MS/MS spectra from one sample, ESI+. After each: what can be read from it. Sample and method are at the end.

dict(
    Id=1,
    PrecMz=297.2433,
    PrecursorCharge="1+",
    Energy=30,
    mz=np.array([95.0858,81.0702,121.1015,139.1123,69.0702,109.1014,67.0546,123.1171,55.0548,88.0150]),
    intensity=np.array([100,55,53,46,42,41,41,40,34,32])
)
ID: The ion is C18H33O3+. It comes off at 5.9 min.
Peak assignments: m/z 139.1123 C9H15O+ (C9H18O2 lost) | m/z 123.1171 C9H15+ (C9H18O3 lost) | m/z 121.1015 C9H13+ (C9H20O3 lost) | m/z 109.1014 C8H13+ (C10H20O3 lost) | m/z 95.0858 C7H11+ | m/z 81.0702 C6H9+ | m/z 69.0702 C5H9+ | m/z 67.0546 C5H7+ | m/z 55.0548 C4H7+

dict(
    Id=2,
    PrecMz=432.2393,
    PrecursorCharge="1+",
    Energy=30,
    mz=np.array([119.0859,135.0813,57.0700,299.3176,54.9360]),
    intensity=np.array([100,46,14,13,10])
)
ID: The ion is C24H34NO6+. It comes off at 5.9 min.
Peak assignments: m/z 135.0813 C9H11O+ | m/z 119.0859 C9H11+ | m/z 57.0700 C4H9+

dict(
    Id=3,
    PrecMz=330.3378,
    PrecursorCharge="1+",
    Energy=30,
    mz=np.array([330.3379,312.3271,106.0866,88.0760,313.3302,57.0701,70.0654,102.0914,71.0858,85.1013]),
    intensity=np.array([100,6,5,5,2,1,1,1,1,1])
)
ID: The ion is C20H44NO2+. It comes off at 5.9 min.
Peak assignments: m/z 330.3379 C20H44NO2+ precursor | m/z 312.3271 C20H42NO+ (H2O lost) | m/z 85.1013 C6H13+ | m/z 71.0858 C5H11+ | m/z 57.0701 C4H9+

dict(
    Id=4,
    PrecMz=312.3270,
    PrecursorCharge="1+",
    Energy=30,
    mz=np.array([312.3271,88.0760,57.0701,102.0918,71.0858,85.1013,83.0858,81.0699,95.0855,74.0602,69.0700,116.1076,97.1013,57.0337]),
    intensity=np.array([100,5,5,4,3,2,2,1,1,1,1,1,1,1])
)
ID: The ion is C20H42NO+. Class: Fatty Acyls. It comes off at 5.9 min.
Peak assignments: m/z 312.3271 C20H42NO+ precursor | m/z 116.1076 C6H14NO+ (C14H28 lost) | m/z 102.0918 C5H12NO+ | m/z 97.1013 C7H13+ | m/z 95.0855 C7H11+ | m/z 88.0760 C4H10NO+ | m/z 85.1013 C6H13+ | m/z 83.0858 C6H11+ | m/z 81.0699 C6H9+ | m/z 74.0602 C3H8NO+ | m/z 71.0858 C5H11+ | m/z 69.0700 C5H9+ | m/z 57.0701 C4H9+ | m/z 57.0337 C3H5O+

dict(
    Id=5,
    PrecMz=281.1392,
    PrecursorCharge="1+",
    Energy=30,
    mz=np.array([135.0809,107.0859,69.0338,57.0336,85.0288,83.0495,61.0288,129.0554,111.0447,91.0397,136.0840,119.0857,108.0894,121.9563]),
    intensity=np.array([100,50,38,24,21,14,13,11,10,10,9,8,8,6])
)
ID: The ion is C15H21O5+. It comes off at 5.9 min.
Ranked candidates for C15H22O6 [M+H-H2O]+: Cc1ccc(C2OC(CO)C(O)C(C(O)CO)O2)cc1C (0.27) | Cc1ccc(C2OCC(O)C(C(O)C(O)CO)O2)cc1C (0.09) | Cc1ccc(C2OCC(O)C(C(O)C(O)CO)O2)c(C)c1 (0.07) | other (0.57)
Peak assignments: m/z 135.0809 C9H11O+ (C6H10O4 lost) | m/z 129.0554 C6H9O3+ (C9H12O2 lost) | m/z 119.0857 C9H11+ (C6H10O5 lost) | m/z 111.0447 C6H7O2+ (C9H14O3 lost) | m/z 107.0859 C8H11+ (C7H10O5 lost) | m/z 91.0397 C3H7O3+ (C12H14O2 lost) | m/z 85.0288 C4H5O2+ (C11H16O3 lost) | m/z 83.0495 C5H7O+ (C10H14O4 lost) | m/z 69.0338 C4H5O+ | m/z 61.0288 C2H5O2+ | m/z 57.0336 C3H5O+

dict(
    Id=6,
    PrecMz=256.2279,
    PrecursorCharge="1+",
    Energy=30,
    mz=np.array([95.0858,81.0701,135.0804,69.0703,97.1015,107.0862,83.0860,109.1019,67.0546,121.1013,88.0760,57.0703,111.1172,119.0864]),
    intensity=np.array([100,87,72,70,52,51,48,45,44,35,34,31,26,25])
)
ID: The ion is C15H30NO2+. It comes off at 5.9 min.
Peak assignments: m/z 135.0804 C9H11O+ (C6H19NO lost) | m/z 121.1013 C9H13+ (C6H17NO2 lost) | m/z 119.0864 C9H11+ (C6H19NO2 lost) | m/z 111.1172 C8H15+ (C7H15NO2 lost) | m/z 109.1019 C8H13+ (C7H17NO2 lost) | m/z 107.0862 C8H11+ (C7H19NO2 lost) | m/z 97.1015 C7H13+ (C8H17NO2 lost) | m/z 95.0858 C7H11+ (C8H19NO2 lost) | m/z 83.0860 C6H11+ (C9H19NO2 lost) | m/z 81.0701 C6H9+ (C9H21NO2 lost) | m/z 69.0703 C5H9+ (C10H21NO2 lost) | m/z 67.0546 C5H7+ (C10H23NO2 lost) | m/z 57.0703 C4H9+ (C11H21NO2 lost)

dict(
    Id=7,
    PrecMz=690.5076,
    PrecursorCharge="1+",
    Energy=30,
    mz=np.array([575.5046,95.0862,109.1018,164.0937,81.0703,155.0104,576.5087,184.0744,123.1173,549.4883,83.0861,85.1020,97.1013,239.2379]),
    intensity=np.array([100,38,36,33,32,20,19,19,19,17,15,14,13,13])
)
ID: The ion is C37H73NO8P+. It comes off at 5.9 min.
Peak assignments: m/z 549.4883 C35H65O4+ (C2H8NO4P lost) | m/z 239.2379 C16H31O+ | m/z 184.0744 C5H15NO4P+ | m/z 155.0104 C3H8O5P+ | m/z 123.1173 C9H15+ | m/z 109.1018 C8H13+ | m/z 97.1013 C7H13+ | m/z 95.0862 C7H11+ | m/z 85.1020 C6H13+ | m/z 83.0861 C6H11+ | m/z 81.0703 C6H9+

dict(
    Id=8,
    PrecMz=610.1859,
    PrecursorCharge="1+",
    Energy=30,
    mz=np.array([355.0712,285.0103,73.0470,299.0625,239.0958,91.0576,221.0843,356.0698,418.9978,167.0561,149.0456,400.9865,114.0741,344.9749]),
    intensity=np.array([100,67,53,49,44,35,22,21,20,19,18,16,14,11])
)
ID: Unknown. It comes off at 5.9 min.

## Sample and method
Instrument: Thermo Orbitrap Exploris 120
Material: sterilized milk culture
Treatment: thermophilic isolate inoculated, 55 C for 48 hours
Strain: isolate BR2
Method: positive ion mode
Group: thermophile
Sample: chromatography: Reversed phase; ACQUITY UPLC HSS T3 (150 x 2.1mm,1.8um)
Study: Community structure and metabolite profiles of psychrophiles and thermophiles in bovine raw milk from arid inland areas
